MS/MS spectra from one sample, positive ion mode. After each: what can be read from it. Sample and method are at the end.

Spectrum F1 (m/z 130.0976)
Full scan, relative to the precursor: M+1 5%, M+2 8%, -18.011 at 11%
strong (>30%): 70.0657 [C4H8N+ loss of CH4N2O]
medium (5-30%): 112.0873 [C5H10N3+ loss of H2O]
weak (<5%): 71.0496 130.0979 [C5H12N3O+ (precursor)]
Annotation: C5H12N3O+; most likely C5H11N3O as [M+H]+. No structure assigned. Estimated probability 0.88. Elutes at 121 s. Energy setting: 57.
Ranked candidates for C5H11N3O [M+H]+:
- 4-guanidinobutanal, N=C(N)NCCCC=O 0.30
- 2-hydroxypyrrolidine-1-carboximidamide, N=C(N)N1CCCC1O 0.15
- not listed 0.55

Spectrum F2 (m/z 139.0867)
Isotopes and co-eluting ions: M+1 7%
strong (>30%): 109.0763 [C6H9N2+ loss of CH2O] 121.0762 [C7H9N2+ loss of H2O] 139.0867 [C7H11N2O+ (precursor)]
medium (5-30%): 94.0530 95.0606 [C5H7N2+ loss of C2H4O] 96.0684 108.0685 124.0634
weak (<5%): 67.0422 68.0502 [C4H6N+ loss of C3H5NO] 80.0500 [C5H6N+ loss of C2H5NO] 81.0452 [C4H5N2+ loss of C3H6O] 82.0657 [C5H8N+ loss of C2H3NO] 93.0450 [C5H5N2+ loss of C2H6O] 107.0609 111.0556 [C5H7N2O+ loss of C2H4] 111.0920
Annotation: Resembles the [M+H]+ spectrum of 3-(1H-imidazol-4-yl)-2-methylpropanoic acid (CC(Cc1cnc[nH]1)C(=O)O, m/z 155.0815); the precursor differs by -O. Formula C7H10N2O, [M+H]+. The formula is firmer than the structure. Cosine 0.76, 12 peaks. Elutes at 121 s. Energy setting: 57.

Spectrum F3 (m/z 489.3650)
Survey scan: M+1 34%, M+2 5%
strong (>30%): 86.0969 [C5H12N+] 245.1861 [C12H25N2O3+]
medium (5-30%): 69.0706 [C5H9+] 70.0657 [C4H8N+]
weak (<5%): 72.0813 [C4H10N+] 116.0707 181.9935 183.1493 211.1431 257.9581 376.2204 386.8975
Annotation: The ion is C24H49N4O6+. Class: Carboxylic acids and derivatives. Estimated probability 0.98. Elutes at 122 s. Energy setting: 57.

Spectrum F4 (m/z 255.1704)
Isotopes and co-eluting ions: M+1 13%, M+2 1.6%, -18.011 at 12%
strong (>30%): 255.1703 [C13H23N2O3+ (precursor)]
medium (5-30%): 95.0607 [C5H7N2+] 109.0764 [C6H9N2+] 165.1387 [C10H17N2+ loss of C3H6O3]
weak (<5%): 55.0548 68.0500 [C4H6N+] 71.0860 [C5H11+] 80.0498 [C5H6N+] 81.0451 [C4H5N2+] 82.0528 94.0529 107.0607 [C6H7N2+] 108.0683 111.0555 [C5H7N2O+] 119.0604 [C7H7N2+] 121.0761 [C7H9N2+] 123.0552 [C6H7N2O+] 131.0601 [C8H7N2+] 149.0710 167.0816 [C8H11N2O2+ loss of C5H12O] 184.0844 185.0920 [C8H13N2O3+ loss of C5H10] 237.1594
Annotation: Tentative composition C13H23N2O3+. Estimated probability 0.87. Elutes at 117 s. Energy setting: 57.

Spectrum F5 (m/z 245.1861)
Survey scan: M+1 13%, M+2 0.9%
strong (>30%): 86.0969 [C5H12N+]
medium (5-30%): 69.0704 [C5H9+] 245.1861 [C12H25N2O3+ (precursor)]
weak (<5%): 132.1024
Annotation: The ion is C12H25N2O3+. Class: Carboxylic acids and derivatives. Estimated probability 1.00. Elutes at 124 s. Energy setting: 57.

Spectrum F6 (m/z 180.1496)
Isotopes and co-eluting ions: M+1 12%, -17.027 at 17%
strong (>30%): 163.1231 [C10H15N2+ loss of NH3]
medium (5-30%): 80.0500 [C5H6N+] 121.0763 [C7H9N2+ loss of C3H9N] 122.0841 139.0867 180.1497 [C10H18N3+ (precursor)]
weak (<5%): 53.0392 108.0684 133.0762
Annotation: C10H18N3+; most likely C10H17N3 as [M+H]+. No structure assigned. Estimated probability 0.98. Elutes at 121 s. Energy setting: 57.

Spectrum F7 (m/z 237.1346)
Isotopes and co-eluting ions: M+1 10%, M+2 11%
strong (>30%): 110.0716 [C5H8N3+] 237.1353 [C11H17N4O2+ (precursor)]
medium (5-30%): 72.0813 [C4H10N+] 81.0452 [C4H5N2+] 82.0531 83.0609 [C4H7N2+] 93.0452 [C5H5N2+] 95.0608 [C5H7N2+] 164.1184 [C9H14N3+ loss of C2H3NO2] 166.0613 [C7H8N3O2+ loss of C4H9N] 209.1398 [C10H17N4O+ loss of CO]
weak (<5%): 54.0344 [C3H4N+] 55.0549 56.0501 [C3H6N+] 138.0667 [C6H8N3O+ loss of C5H9NO] 146.0839 220.1088
Annotation: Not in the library, but it fragments like Cyclo(his-pro) (O=C1NC(Cc2cnc[nH]2)C(=O)N2CCCC12) offset by +2.0157 = +H2. That gives C11H16N4O2 ([M+H]+). Suggests two more hydrogens (a reduced form). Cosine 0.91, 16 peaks. Elutes at 123 s. Energy setting: 57.

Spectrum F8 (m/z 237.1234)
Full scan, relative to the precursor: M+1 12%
strong (>30%): 146.0840 [C9H10N2+•] 237.1235 [C12H17N2O3+ (precursor)]
medium (5-30%): 131.0606 [C8H7N2+] 145.0762 [C9H9N2+ loss of C3H8O3] 147.0918 [C9H11N2+ loss of C3H6O3] 159.0919 [C10H11N2+ loss of C2H6O3]
weak (<5%): 80.0499 92.0499 93.0577 104.0499 [C7H6N+] 105.0574 118.0655 [C8H8N+] 123.0922 [C7H11N2+] 132.0683 133.0759 175.0865 189.1020 193.1705 201.1030 219.1130 [C12H15N2O2+ loss of H2O]
Annotation: The ion is C12H17N2O3+. Estimated probability 0.98. Elutes at 121 s. Energy setting: 57.

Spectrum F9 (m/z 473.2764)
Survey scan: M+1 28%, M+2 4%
strong (>30%): 70.0657 [C4H8N+] 229.1548 [C11H21N2O3+]
medium (5-30%): 120.0810 [C8H10N+] 217.1337 [C13H17N2O+] 245.1286 [C14H17N2O2+]
weak (<5%): 376.2227 473.2758 [C25H37N4O5+ (precursor)]
Annotation: The ion is C25H37N4O5+. Class: Polypeptides. Estimated probability 0.94. Elutes at 122 s. Energy setting: 57.

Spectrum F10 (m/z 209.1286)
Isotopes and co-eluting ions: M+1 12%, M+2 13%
strong (>30%): 87.0445 [C4H7O2+] 123.0918 [C7H11N2+ loss of C4H6O2] 209.1285 [C11H17N2O2+ (precursor)]
medium (5-30%): 149.1075 [C9H13N2+ loss of C2H4O2]
weak (<5%): 82.0655 191.1181 [C11H15N2O+ loss of H2O]
Annotation: The ion is C11H17N2O2+. Estimated probability 0.97. Elutes at 118 s. Energy setting: 57.

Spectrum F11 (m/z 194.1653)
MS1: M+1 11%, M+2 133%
strong (>30%): 122.0842 [C7H10N2+•] 177.1388 [C11H17N2+ loss of NH3] 194.1685
medium (5-30%): 80.0500 [C5H6N+] 121.0763 [C7H9N2+ loss of C4H11N] 135.0919 [C8H11N2+ loss of C3H9N] 139.0867
weak (<5%): 53.0392 [C4H5+] 94.0656 96.0813 [C6H10N+ loss of C5H10N2] 107.0611 133.0762 136.1125
Annotation: C11H20N3+; most likely C11H19N3 as [M+H]+. No structure assigned. Class: Diazines. Estimated probability 0.90. Elutes at 119 s. Energy setting: 57.

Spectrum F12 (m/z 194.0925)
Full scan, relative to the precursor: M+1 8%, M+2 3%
strong (>30%): 146.0714 [C8H8N3+ loss of CH4O2]
medium (5-30%): 133.0636 158.0715 [C9H8N3+ loss of 2 H2O] 176.0819 [C9H10N3O+ loss of H2O] 194.0936 [C9H12N3O2+ (precursor)]
weak (<5%): 93.0451 104.0499 105.0451 118.0403 136.0506 [C6H6N3O+ loss of C3H6O] 150.0668 157.0637
Annotation: C9H12N3O2+; most likely C9H11N3O2 as [M+H]+. No structure assigned. Estimated probability 0.99. Elutes at 124 s. Energy setting: 57.

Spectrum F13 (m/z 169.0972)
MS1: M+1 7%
strong (>30%): 83.0609 [C4H7N2+ loss of C4H6O2] 84.0449 [C4H6NO+ loss of C4H7NO] 87.0446 [C4H7O2+ loss of C4H6N2] 169.0973 [C8H13N2O2+ (precursor)]
medium (5-30%): 56.0501 [C3H6N+] 85.0401 [C3H5N2O+ loss of C5H8O] 113.0713 [C5H9N2O+ loss of C3H4O] 125.0714 [C6H9N2O+ loss of C2H4O] 141.0661 [C6H9N2O2+ loss of C2H4]
weak (<5%): 70.0658 96.0447 97.0765 113.0348
Annotation: C8H13N2O2+; most likely C8H12N2O2 as [M+H]+. No structure assigned. Estimated probability 0.73. Elutes at 119 s. Energy setting: 57.

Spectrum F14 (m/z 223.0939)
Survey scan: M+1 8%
strong (>30%): 112.0508 [C4H6N3O+]
medium (5-30%): 95.0245 [C4H3N2O+]
weak (<5%): 69.0452 81.0450 110.0714 123.0921
Annotation: The ion is C8H11N6O2+. Class: Diazines. Estimated probability 1.00. Elutes at 122 s. Energy setting: 57.

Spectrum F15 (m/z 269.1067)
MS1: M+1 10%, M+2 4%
strong (>30%): 110.0716 [C5H8N3+] 269.1068 [C11H17N4O2S+ (precursor)]
medium (5-30%): 56.0501 [C3H6N+] 61.0113 [C2H5S+] 81.0452 [C4H5N2+] 82.0530 83.0609 [C4H7N2+] 93.0452 [C5H5N2+] 95.0607 [C5H7N2+] 120.0559 [C6H6N3+] 148.0871 [C8H10N3+] 165.0771 [C7H9N4O+] 193.1085 [C9H13N4O+ loss of C2H4OS] 221.1035 [C10H13N4O2+ loss of CH4S]
weak (<5%): 54.0342 [C3H4N+] 68.0498 [C4H6N+] 69.0453 [C3H5N2+] 85.0401 104.0533 [C4H10NS+] 108.0556 [C5H6N3+] 136.0617 166.0616 [C7H8N3O2+] 176.0825 [C9H10N3O+ loss of C2H7NOS] 178.0971 [C9H12N3O+ loss of C2H5NOS] 193.0724 [C8H9N4O2+ loss of C3H8S] 196.0903 [C9H14N3S+ loss of C2H3NO2] 241.1116 [C10H17N4OS+ loss of CO] 252.0803 [C11H14N3O2S+ loss of NH3]
Annotation: C11H17N4O2S+; most likely C11H16N4O2S as [M+H]+. No structure assigned. Class: Carboxylic acids and derivatives. Estimated probability 0.96. Elutes at 123 s. Energy setting: 57.
Ranked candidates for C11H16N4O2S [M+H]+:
- CSCCC1NC(=O)C(Cc2cnc[nH]2)NC1=O (in silico) 0.17
- not listed 0.83

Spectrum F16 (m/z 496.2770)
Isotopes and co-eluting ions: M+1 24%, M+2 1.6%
strong (>30%): 70.0657 [C4H8N+] 351.2028 [C17H27N4O4+]
medium (5-30%): 84.0449 [C4H6NO+] 183.1494 [C10H19N2O+] 266.1138 [C12H16N3O4+] 379.1978 [C18H27N4O5+]
weak (<5%): 183.0769
Annotation: C23H38N5O7+; most likely C23H37N5O7 as [M+H]+. No structure assigned. Class: Polypeptides. Estimated probability 0.93. Elutes at 119 s. Energy setting: 57.
Ranked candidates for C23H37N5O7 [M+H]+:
- CCC(C)C(NC(=O)C1CCCN1C(=O)CNC(=O)C1CCC(=O)N1)C(=O)NC(C(=O)O)C(C)C (in silico) 0.08
- CC(C)CC(NC(=O)C1CCCN1C(=O)CNC(=O)C1CCC(=O)N1)C(=O)NC(C(=O)O)C(C)C (in silico) 0.06
- not listed 0.86

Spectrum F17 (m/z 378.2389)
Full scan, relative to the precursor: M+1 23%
strong (>30%): 72.0813 [C4H10N+] 86.0969 [C5H12N+] 185.1649 [C10H21N2O+] 213.1599 [C11H21N2O2+]
medium (5-30%): 55.0548 [C4H7+] 69.0704 [C5H9+] 70.0659 [C4H8N+] 120.0811 [C8H10N+] 166.0867 [C9H12NO2+] 265.1553 [C14H21N2O3+]
weak (<5%): 56.0502 57.0578 103.0549 279.1695
Annotation: C20H32N3O4+; most likely C20H31N3O4 as [M+H]+. No structure assigned. Class: Polypeptides. Estimated probability 1.00. Elutes at 124 s. Energy setting: 57.
Ranked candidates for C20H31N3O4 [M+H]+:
- Ile-Val-Phe, CCC(C)C(N)C(=O)NC(C(=O)NC(Cc1ccccc1)C(=O)O)C(C)C 0.44
- Leu-Val-Phe, CC(C)CC(N)C(=O)NC(C(=O)NC(Cc1ccccc1)C(=O)O)C(C)C 0.04
- Val-Ile-Phe, CCC(C)C(NC(=O)C(N)C(C)C)C(=O)NC(Cc1ccccc1)C(=O)O 0.03
- not listed 0.49

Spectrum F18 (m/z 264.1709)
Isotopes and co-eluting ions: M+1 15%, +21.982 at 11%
strong (>30%): 264.1707 [C14H22N3O2+ (precursor)]
medium (5-30%): 84.0812 [C5H10N+] 109.0764 [C6H9N2+] 120.0809 [C8H10N+] 135.0919 [C8H11N2+] 137.1076 [C8H13N2+] 203.1545 [C13H19N2+ loss of CH3NO2] 220.1811 [C13H22N3+ loss of CO2] 235.1443 [C13H19N2O2+ loss of CH3N]
weak (<5%): 56.0500 [C3H6N+] 67.0546 [C5H7+] 70.0657 [C4H8N+] 80.0502 [C5H6N+] 82.0654 [C5H8N+] 91.0548 [C7H7+] 94.0653 [C6H8N+] 106.0653 [C7H8N+] 107.0608 [C6H7N2+] 108.0810 [C7H10N+] 121.0765 [C7H9N2+] 122.0838 [C7H10N2+•] 122.0964 [C8H12N+] 149.0948 [C8H11N3+•] 149.1074 [C9H13N2+] 161.1072 [C10H13N2+] 177.1393 [C11H17N2+ loss of C3H5NO2] 219.1495 [C13H19N2O+ loss of CH3NO] 247.1443 [C14H19N2O2+ loss of NH3]
Annotation: C14H22N3O2+; most likely C14H21N3O2 as [M+H]+. No structure assigned. Estimated probability 0.77. Elutes at 120 s. Energy setting: 57.

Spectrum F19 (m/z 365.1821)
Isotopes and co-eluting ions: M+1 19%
strong (>30%): 110.0715 [C5H8N3+] 365.1819 [C17H25N4O5+ (precursor)]
medium (5-30%): 57.0705 [C4H9+] 70.0656 [C4H8N+] 83.0608 [C4H7N2+] 93.0451 [C5H5N2+] 116.0709 [C5H10NO2+] 222.1240 [C11H16N3O2+] 250.1187 [C12H16N3O3+] 268.1294 [C12H18N3O4+ loss of C5H7NO]
weak (<5%): 56.0501 [C3H6N+] 81.0450 156.0759 283.0383
Annotation: C17H25N4O5+; most likely C17H24N4O5 as [M+H]+. No structure assigned. Class: Carboxylic acids and derivatives. Estimated probability 0.98. Elutes at 116 s. Energy setting: 57.

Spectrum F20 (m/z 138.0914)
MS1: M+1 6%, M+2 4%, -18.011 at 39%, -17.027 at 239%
strong (>30%): 121.0650 [C8H9O+ loss of NH3]
medium (5-30%): 53.0391 [C4H5+ loss of C4H7NO] 91.0546 [C7H7+ loss of CH5NO] 93.0703 [C7H9+ loss of CH3NO] 95.0494 [C6H7O+ loss of C2H5N] 103.0543 [C8H7+ loss of H2O + NH3] 105.0450 109.0527 110.0606 [C6H8NO+ loss of C2H4] 138.0914 [C8H12NO+ (precursor)]
weak (<5%): 77.0389 120.0810
Annotation: The ion is C8H12NO+. Class: Benzene and substituted derivatives. Estimated probability 1.00. Elutes at 117 s. Energy setting: 57.

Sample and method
Instrument: Thermo Q Exactive HF hybrid Orbitrap
Preparation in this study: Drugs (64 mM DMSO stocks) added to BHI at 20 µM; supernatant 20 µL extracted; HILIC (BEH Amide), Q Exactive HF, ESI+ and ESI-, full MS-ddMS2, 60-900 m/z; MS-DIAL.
Medium: Brain Heart Infusion
Run type: medium control
Dose: 20 µM
Treatment: Metoclopramidehydrochloride
Material: bacterial growth medium
Study: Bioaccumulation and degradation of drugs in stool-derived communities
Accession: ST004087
